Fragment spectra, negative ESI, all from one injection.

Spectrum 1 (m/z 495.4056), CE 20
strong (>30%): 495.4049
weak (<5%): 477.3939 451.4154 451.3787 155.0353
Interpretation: The ion is C30H55O5-.
Possible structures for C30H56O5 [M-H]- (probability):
- 2-dodecyl-2-(12-ethoxydodec-2-enyl)butanedioic acid, CCCCCCCCCCCCC(CC=CCCCCCCCCCOCC)(CC(=O)O)C(=O)O, p=0.26
- 4-[(Z)-hexacos-9-enoxy]-3-hydroxy-4-oxobutanoic acid, CCCCCCCCCCCCCCCCC=CCCCCCCCCOC(=O)C(O)CC(=O)O, p=0.04
- other, p=0.70
Peak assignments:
- 495.4049 = precursor
- 477.3939 = C30H53O4- (loss of H2O)
- 451.4154 = C29H55O3- (loss of CO2)
- 451.3787 = C28H51O4- (loss of C2H4O)
- 155.0353 = C7H7O4-

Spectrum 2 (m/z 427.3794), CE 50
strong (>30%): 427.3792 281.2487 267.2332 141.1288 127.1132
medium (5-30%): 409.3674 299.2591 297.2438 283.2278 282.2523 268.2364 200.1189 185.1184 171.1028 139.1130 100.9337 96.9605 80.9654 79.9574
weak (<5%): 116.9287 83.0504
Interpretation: The ion is C26H51O4-.
Peak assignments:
- 427.3792 = precursor
- 409.3674 = C26H49O3- (loss of H2O)
- 299.2591 = C18H35O3-
- 297.2438 = C18H33O3-
- 283.2278 = C17H31O3-
- 281.2487 = C18H33O2-
- 267.2332 = C17H31O2-
- 185.1184 = C10H17O3-
- 171.1028 = C9H15O3-
- 141.1288 = C9H17O-
- 139.1130 = C9H15O-
- 127.1132 = C8H15O-

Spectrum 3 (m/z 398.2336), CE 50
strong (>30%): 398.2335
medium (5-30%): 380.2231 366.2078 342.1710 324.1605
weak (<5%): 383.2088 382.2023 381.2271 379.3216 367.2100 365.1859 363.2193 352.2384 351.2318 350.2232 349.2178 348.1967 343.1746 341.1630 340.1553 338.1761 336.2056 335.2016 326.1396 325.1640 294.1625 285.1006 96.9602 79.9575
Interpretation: C24H32NO4-; most likely C24H33NO4 as [M-H]-. No structure assigned.
Peak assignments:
- 398.2335 = precursor
- 382.2023 = C23H28NO4- (loss of CH4)
- 380.2231 = C24H30NO3- (loss of H2O)
- 366.2078 = C23H28NO3- (loss of CH4O)
- 348.1967 = C23H26NO2- (loss of CH6O2)
- 342.1710 = C20H24NO4- (loss of C4H8)
- 341.1630 = C20H23NO4-•
- 340.1553 = C20H22NO4- (loss of C4H10)
- 338.1761 = C21H24NO3- (loss of C3H8O)
- 335.2016 = C23H27O2- (loss of CH5NO2)
- 326.1396 = C19H20NO4- (loss of C5H12)
- 324.1605 = C20H22NO3- (loss of C4H10O)
- 294.1625 = C20H22O2-•

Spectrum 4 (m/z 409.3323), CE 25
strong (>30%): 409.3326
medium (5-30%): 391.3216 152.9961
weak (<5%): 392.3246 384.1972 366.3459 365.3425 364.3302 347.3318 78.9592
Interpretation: The ion is C25H45O4-. Likely class: Fatty Acyls.
Peak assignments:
- 409.3326 = precursor
- 391.3216 = C25H43O3- (loss of H2O)
- 365.3425 = C24H45O2- (loss of CO2)
- 347.3318 = C24H43O- (loss of CH2O3)

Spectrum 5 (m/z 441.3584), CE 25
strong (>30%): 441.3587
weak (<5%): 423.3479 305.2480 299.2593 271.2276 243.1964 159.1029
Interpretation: The ion is C26H49O5-.
Peak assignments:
- 441.3587 = precursor
- 423.3479 = C26H47O4- (loss of H2O)
- 299.2593 = C18H35O3-
- 271.2276 = C16H31O3-
- 243.1964 = C14H27O3-
- 159.1029 = C8H15O3-

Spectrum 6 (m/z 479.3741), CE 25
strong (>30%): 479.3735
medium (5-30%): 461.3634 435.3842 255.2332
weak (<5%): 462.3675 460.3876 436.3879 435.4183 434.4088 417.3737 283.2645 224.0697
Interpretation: The ion is C29H51O5-.
Peak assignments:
- 479.3735 = precursor
- 461.3634 = C29H49O4- (loss of H2O)
- 435.3842 = C28H51O3- (loss of CO2)
- 417.3737 = C28H49O2- (loss of CH2O3)
- 283.2645 = C18H35O2-
- 255.2332 = C16H31O2-

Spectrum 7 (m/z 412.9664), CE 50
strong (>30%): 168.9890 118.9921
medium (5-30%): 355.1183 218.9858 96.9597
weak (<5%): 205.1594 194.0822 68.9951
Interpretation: Not annotated.

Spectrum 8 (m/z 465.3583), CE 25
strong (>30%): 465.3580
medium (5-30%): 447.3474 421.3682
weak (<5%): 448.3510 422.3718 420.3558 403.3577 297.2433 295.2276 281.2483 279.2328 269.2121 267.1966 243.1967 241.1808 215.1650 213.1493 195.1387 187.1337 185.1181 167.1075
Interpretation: C28H49O5-; most likely C28H50O5 as [M-H]-. No structure assigned.
Peak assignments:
- 465.3580 = precursor
- 447.3474 = C28H47O4- (loss of H2O)
- 421.3682 = C27H49O3- (loss of CO2)
- 403.3577 = C27H47O2- (loss of CH2O3)
- 297.2433 = C18H33O3-
- 295.2276 = C18H31O3-
- 281.2483 = C18H33O2-
- 279.2328 = C18H31O2-
- 269.2121 = C16H29O3-
- 267.1966 = C16H27O3-
- 243.1967 = C14H27O3-
- 241.1808 = C14H25O3-
- 215.1650 = C12H23O3-
- 213.1493 = C12H21O3-
- 195.1387 = C12H19O2-
- 187.1337 = C10H19O3-
- 185.1181 = C10H17O3-
- 167.1075 = C10H15O2-

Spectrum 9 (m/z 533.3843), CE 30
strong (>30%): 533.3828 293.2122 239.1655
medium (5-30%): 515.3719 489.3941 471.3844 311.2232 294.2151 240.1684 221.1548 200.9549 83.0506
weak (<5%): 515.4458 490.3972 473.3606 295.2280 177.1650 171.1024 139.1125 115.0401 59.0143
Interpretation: The ion is C32H53O6-.
Peak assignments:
- 533.3828 = precursor
- 515.3719 = C32H51O5- (loss of H2O)
- 489.3941 = C31H53O4- (loss of CO2)
- 471.3844 = C31H51O3- (loss of CH2O3)
- 311.2232 = C18H31O4-
- 295.2280 = C18H31O3-
- 293.2122 = C18H29O3-
- 239.1655 = C14H23O3-
- 221.1548 = C14H21O2-
- 139.1125 = C9H15O-
- 115.0401 = C5H7O3-
- 83.0506 = C5H7O-
- 59.0143 = C2H3O2-

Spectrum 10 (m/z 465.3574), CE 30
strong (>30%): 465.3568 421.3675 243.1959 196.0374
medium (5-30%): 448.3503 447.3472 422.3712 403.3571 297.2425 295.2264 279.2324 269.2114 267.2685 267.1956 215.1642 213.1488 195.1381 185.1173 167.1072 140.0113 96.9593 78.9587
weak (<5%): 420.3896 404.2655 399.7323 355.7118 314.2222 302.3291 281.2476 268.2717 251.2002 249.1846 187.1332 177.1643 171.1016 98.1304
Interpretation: C28H49O5-; most likely C28H50O5 as [M-H]-. No structure assigned.
Peak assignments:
- 465.3568 = precursor
- 447.3472 = C28H47O4- (loss of H2O)
- 421.3675 = C27H49O3- (loss of CO2)
- 403.3571 = C27H47O2- (loss of CH2O3)
- 297.2425 = C18H33O3-
- 295.2264 = C18H31O3-
- 281.2476 = C18H33O2-
- 279.2324 = C18H31O2-
- 269.2114 = C16H29O3-
- 267.2685 = C18H35O-
- 267.1956 = C16H27O3-
- 243.1959 = C14H27O3-
- 215.1642 = C12H23O3-
- 213.1488 = C12H21O3-
- 195.1381 = C12H19O2-
- 185.1173 = C10H17O3-
- 167.1072 = C10H15O2-
- 140.0113 = C6H4O4-•

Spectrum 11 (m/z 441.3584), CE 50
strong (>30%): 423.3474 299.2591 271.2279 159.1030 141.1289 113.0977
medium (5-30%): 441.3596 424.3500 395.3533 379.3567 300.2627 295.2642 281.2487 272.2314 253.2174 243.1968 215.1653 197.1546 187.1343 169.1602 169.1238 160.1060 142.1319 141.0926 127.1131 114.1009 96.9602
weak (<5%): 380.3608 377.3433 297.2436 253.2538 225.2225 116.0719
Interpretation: The ion is C26H49O5-. Likely class: Fatty Acyls.
Peak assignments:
- 441.3596 = precursor
- 423.3474 = C26H47O4- (loss of H2O)
- 395.3533 = C25H47O3- (loss of CH2O2)
- 379.3567 = C25H47O2- (loss of CH2O3)
- 299.2591 = C18H35O3-
- 297.2436 = C18H33O3-
- 295.2642 = C19H35O2-
- 281.2487 = C18H33O2-
- 271.2279 = C16H31O3-
- 253.2538 = C17H33O-
- 253.2174 = C16H29O2-
- 243.1968 = C14H27O3-
- 225.2225 = C15H29O-
- 215.1653 = C12H23O3-
- 197.1546 = C12H21O2-
- 187.1343 = C10H19O3-
- 169.1602 = C11H21O-
- 169.1238 = C10H17O2-
- 159.1030 = C8H15O3-
- 141.1289 = C9H17O-
- 141.0926 = C8H13O2-
- 127.1131 = C8H15O-
- 113.0977 = C7H13O-

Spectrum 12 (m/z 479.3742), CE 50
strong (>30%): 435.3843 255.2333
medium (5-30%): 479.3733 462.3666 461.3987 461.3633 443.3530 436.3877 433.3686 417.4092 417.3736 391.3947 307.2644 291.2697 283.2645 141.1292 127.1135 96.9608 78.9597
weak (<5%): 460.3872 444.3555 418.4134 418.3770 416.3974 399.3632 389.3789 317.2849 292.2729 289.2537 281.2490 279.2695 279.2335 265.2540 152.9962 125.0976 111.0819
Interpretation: The ion is C29H51O5-.
Peak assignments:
- 479.3733 = precursor
- 461.3633 = C29H49O4- (loss of H2O)
- 443.3530 = C29H47O3- (loss of 2 H2O)
- 435.3843 = C28H51O3- (loss of CO2)
- 433.3686 = C28H49O3- (loss of CH2O2)
- 417.3736 = C28H49O2- (loss of CH2O3)
- 391.3947 = C27H51O- (loss of C2O4)
- 317.2849 = C22H37O-
- 307.2644 = C20H35O2-
- 291.2697 = C20H35O-
- 283.2645 = C18H35O2-
- 265.2540 = C18H33O-
- 255.2333 = C16H31O2-
- 141.1292 = C9H17O-
- 127.1135 = C8H15O-

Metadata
Source given for the study: Homo sapiens
Title: Recurrent unidentified spectra of human plasma (consensus spectra)
